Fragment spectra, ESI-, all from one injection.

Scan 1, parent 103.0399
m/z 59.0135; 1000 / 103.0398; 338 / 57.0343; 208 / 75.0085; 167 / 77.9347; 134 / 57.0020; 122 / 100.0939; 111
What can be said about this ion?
Composition C4H7O3-; not identified further. (p = 0.99). RT = 5.2 min Energy setting: 35.
Annotated peaks: 57.0343: C3H5O- loss of CH2O2; 59.0135: C2H3O2- loss of C2H4O; 75.0085: C2H3O3- loss of C2H4; 103.0398: C4H7O3- (precursor)

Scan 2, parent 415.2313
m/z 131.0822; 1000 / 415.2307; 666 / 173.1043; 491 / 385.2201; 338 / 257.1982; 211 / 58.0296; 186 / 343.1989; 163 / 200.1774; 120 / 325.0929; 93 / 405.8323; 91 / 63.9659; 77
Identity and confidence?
C17H31N6O6-; most likely C17H32N6O6 as [M-H]-. No structure assigned. Likely class: Polypeptides. (p = 0.98). RT = 5.2 min Energy setting: 35.
Annotated peaks: 58.0296: C2H4NO-; 131.0822: C5H11N2O2-; 173.1043: C6H13N4O2-; 257.1982: C12H25N4O2-; 343.1989: C15H27N4O5- loss of C2H4N2O; 385.2201: C16H29N6O5- loss of CH2O; 415.2307: C17H31N6O6- (precursor)

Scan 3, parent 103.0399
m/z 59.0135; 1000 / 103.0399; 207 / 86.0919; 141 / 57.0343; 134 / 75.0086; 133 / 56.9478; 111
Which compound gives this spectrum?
Composition C4H7O3-; not identified further. (p = 0.99). RT = 5.2 min Energy setting: 35.
Annotated peaks: 57.0343: C3H5O- loss of CH2O2; 59.0135: C2H3O2- loss of C2H4O; 75.0086: C2H3O3- loss of C2H4; 103.0399: C4H7O3- (precursor)

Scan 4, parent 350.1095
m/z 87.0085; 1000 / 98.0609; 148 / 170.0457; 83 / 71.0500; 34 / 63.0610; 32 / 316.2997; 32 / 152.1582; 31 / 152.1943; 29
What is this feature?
C13H20NO10-; most likely C13H21NO10 as [M-H]-. No structure assigned. Likely class: Organooxygen compounds. (p = 0.95). RT = 5.2 min Energy setting: 35.
Structure candidates for C13H21NO10 [M-H]-, most likely first: N-Acetyl-9-O-acetylneuraminic acid, CC(=O)NC1C(O)CC(O)(C(=O)O)OC1C(O)C(O)COC(C)=O 0.47; 7-O-Acetyl-N-acetylneuraminic acid, CC(=O)NC1C(O)CC(O)(C(=O)O)OC1C(OC(C)=O)C(O)CO 0.10; CC(=O)NC(C(O)CC(=O)C(=O)O)C(O)C(O)C(O)COC(C)=O 0.05; CC(=O)NC1C(O)CC(O)(C(=O)O)OC1C(O)C(CO)OC(C)=O 0.04; CC(=O)NC1C(OC(C)=O)CC(O)(C(=O)O)OC1C(O)C(O)CO 0.03; other 0.31
Annotated peaks: 87.0085: C3H3O3-; 98.0609: C5H8NO-; 170.0457: C7H8NO4-

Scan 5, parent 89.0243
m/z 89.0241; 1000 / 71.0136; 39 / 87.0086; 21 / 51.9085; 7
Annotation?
C3H5O3-; most likely C3H6O3 as [M-H]-. No structure assigned. (p = 0.97). RT = 5.3 min Energy setting: 35.
Structure candidates for C3H6O3 [M-H]-, most likely first: Lactic acid, CC(O)C(=O)O 0.37; Dihydroxyacetone, O=C(CO)CO 0.10; other 0.53
Annotated peaks: 71.0136: C3H3O2- loss of H2O; 89.0241: C3H5O3- (precursor)

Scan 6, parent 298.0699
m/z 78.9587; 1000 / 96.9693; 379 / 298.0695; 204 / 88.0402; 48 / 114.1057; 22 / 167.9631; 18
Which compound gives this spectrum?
Composition C9H17NO8P-; not identified further. Likely class: Carboxylic acids and derivatives. (p = 1.00). RT = 5.2 min Energy setting: 35.
Annotated peaks: 78.9587: O3P-; 88.0402: C3H6NO2-; 96.9693: H2O4P-; 298.0695: C9H17NO8P- (precursor)

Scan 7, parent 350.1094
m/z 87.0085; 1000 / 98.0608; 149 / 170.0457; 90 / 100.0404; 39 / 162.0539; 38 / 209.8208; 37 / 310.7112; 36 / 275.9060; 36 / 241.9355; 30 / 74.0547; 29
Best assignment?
C13H20NO10-; most likely C13H21NO10 as [M-H]-. No structure assigned. (p = 0.95). RT = 5.3 min Energy setting: 35.
Structure candidates for C13H21NO10 [M-H]-, most likely first: N-Acetyl-9-O-acetylneuraminic acid, CC(=O)NC1C(O)CC(O)(C(=O)O)OC1C(O)C(O)COC(C)=O 0.47; 7-O-Acetyl-N-acetylneuraminic acid, CC(=O)NC1C(O)CC(O)(C(=O)O)OC1C(OC(C)=O)C(O)CO 0.10; CC(=O)NC(C(O)CC(=O)C(=O)O)C(O)C(O)C(O)COC(C)=O 0.05; CC(=O)NC1C(O)CC(O)(C(=O)O)OC1C(O)C(CO)OC(C)=O 0.04; CC(=O)NC1C(OC(C)=O)CC(O)(C(=O)O)OC1C(O)C(O)CO 0.03; other 0.31
Annotated peaks: 87.0085: C3H3O3-; 98.0608: C5H8NO-; 170.0457: C7H8NO4-

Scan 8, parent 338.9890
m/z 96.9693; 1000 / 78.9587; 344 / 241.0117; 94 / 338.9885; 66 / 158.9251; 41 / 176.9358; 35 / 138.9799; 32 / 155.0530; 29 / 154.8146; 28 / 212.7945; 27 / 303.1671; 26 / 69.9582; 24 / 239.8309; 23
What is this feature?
C6H13O12P2-; most likely C6H14O12P2 as [M-H]-. No structure assigned. (p = 0.99). RT = 5.2 min Energy setting: 35.
Structure candidates for C6H14O12P2 [M-H]-, most likely first: Fosfructose, O=P(O)(O)OCC1OC(O)(COP(=O)(O)O)C(O)C1O 0.30; 1,6-di-O-phosphono-fructose, O=C(COP(=O)(O)O)C(O)C(O)C(O)COP(=O)(O)O 0.14; Fructose 2,6-bisphosphate, O=P(O)(O)OCC1OC(CO)(OP(=O)(O)O)C(O)C1O 0.13; other 0.43
Annotated peaks: 78.9587: O3P-; 96.9693: H2O4P-; 241.0117: C6H10O8P- loss of H3PO4; 338.9885: C6H13O12P2- (precursor)

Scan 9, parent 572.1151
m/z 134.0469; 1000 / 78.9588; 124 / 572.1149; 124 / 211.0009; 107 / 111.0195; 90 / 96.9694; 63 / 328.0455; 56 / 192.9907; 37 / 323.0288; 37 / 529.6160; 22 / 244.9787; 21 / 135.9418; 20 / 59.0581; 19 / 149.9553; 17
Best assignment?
C19H23N7O12P-; most likely C19H24N7O12P as [M-H]-. No structure assigned. (p = 0.99). RT = 5.2 min Energy setting: 35.
Structure candidates for C19H24N7O12P [M-H]-, most likely first: Nc1ncnc2c1ncn2C1OC(CO)C(OP(=O)(O)OCC2OC(n3ccc(=O)[nH]c3=O)C(O)C2O)C1O 0.48; Uridylyladenosine, Nc1ncnc2c1ncn2C1OC(COP(=O)(O)OC2C(CO)OC(n3ccc(=O)[nH]c3=O)C2O)C(O)C1O 0.15; Nc1ncnc2c1ncn2C1OC(CO)C(O)C1OP(=O)(O)OCC1OC(n2ccc(=O)[nH]c2=O)C(O)C1O 0.07; Nc1ncnc2c1ncn2C1OC(COP(=O)(O)OC2C(O)C(CO)OC2n2ccc(O)nc2=O)C(O)C1O 0.05; other 0.25
Annotated peaks: 78.9588: O3P-; 96.9694: H2O4P-; 111.0195: C4H3N2O2-; 134.0469: C5H4N5-; 211.0009: C5H8O7P-; 572.1149: C19H23N7O12P- (precursor)

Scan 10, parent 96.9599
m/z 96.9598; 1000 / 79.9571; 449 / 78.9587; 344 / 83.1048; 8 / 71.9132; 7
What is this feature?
Composition HO4S-; not identified further. Possibly formed in the source. (p = 0.95). RT = 5.3 min Energy setting: 35.

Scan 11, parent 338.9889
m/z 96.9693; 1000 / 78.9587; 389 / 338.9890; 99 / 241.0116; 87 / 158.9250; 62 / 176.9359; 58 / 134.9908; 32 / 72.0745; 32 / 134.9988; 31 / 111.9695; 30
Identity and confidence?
C6H13O12P2-; most likely C6H14O12P2 as [M-H]-. No structure assigned. Likely class: Organooxygen compounds. (p = 0.99). RT = 5.2 min Energy setting: 35.
Structure candidates for C6H14O12P2 [M-H]-, most likely first: Fosfructose, O=P(O)(O)OCC1OC(O)(COP(=O)(O)O)C(O)C1O 0.30; 1,6-di-O-phosphono-fructose, O=C(COP(=O)(O)O)C(O)C(O)C(O)COP(=O)(O)O 0.14; Fructose 2,6-bisphosphate, O=P(O)(O)OCC1OC(CO)(OP(=O)(O)O)C(O)C1O 0.13; other 0.43
Annotated peaks: 78.9587: O3P-; 96.9693: H2O4P-; 241.0116: C6H10O8P- loss of H3PO4; 338.9890: C6H13O12P2- (precursor)

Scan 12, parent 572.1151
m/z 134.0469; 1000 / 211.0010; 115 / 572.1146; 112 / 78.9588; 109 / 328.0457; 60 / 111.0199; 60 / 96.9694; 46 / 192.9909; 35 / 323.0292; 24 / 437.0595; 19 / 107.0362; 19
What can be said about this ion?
C19H23N7O12P-; most likely C19H24N7O12P as [M-H]-. No structure assigned. (p = 0.99). RT = 5.3 min Energy setting: 35.
Structure candidates for C19H24N7O12P [M-H]-, most likely first: Nc1ncnc2c1ncn2C1OC(CO)C(OP(=O)(O)OCC2OC(n3ccc(=O)[nH]c3=O)C(O)C2O)C1O 0.48; Uridylyladenosine, Nc1ncnc2c1ncn2C1OC(COP(=O)(O)OC2C(CO)OC(n3ccc(=O)[nH]c3=O)C2O)C(O)C1O 0.15; Nc1ncnc2c1ncn2C1OC(CO)C(O)C1OP(=O)(O)OCC1OC(n2ccc(=O)[nH]c2=O)C(O)C1O 0.07; Nc1ncnc2c1ncn2C1OC(COP(=O)(O)OC2C(O)C(CO)OC2n2ccc(O)nc2=O)C(O)C1O 0.05; other 0.25
Annotated peaks: 78.9588: O3P-; 96.9694: H2O4P-; 111.0199: C4H3N2O2-; 134.0469: C5H4N5-; 211.0010: C5H8O7P-; 572.1146: C19H23N7O12P- (precursor)

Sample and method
Species: Homo sapiens
Mass spectrometer: Thermo Fusion Tribrid Orbitrap
Clinical group: ulcerative colitis
Material: colon biopsy
Treatment: before FMT-AID
Sample: sample source: Biopsy; factor: Pre-FMT
Title: Assessment of the effects of Faecal microbiota transplantation with anti-inflammatory diet (FMT-AID) on mucosal metabolome in patients with ulcerative colitis.
Accession: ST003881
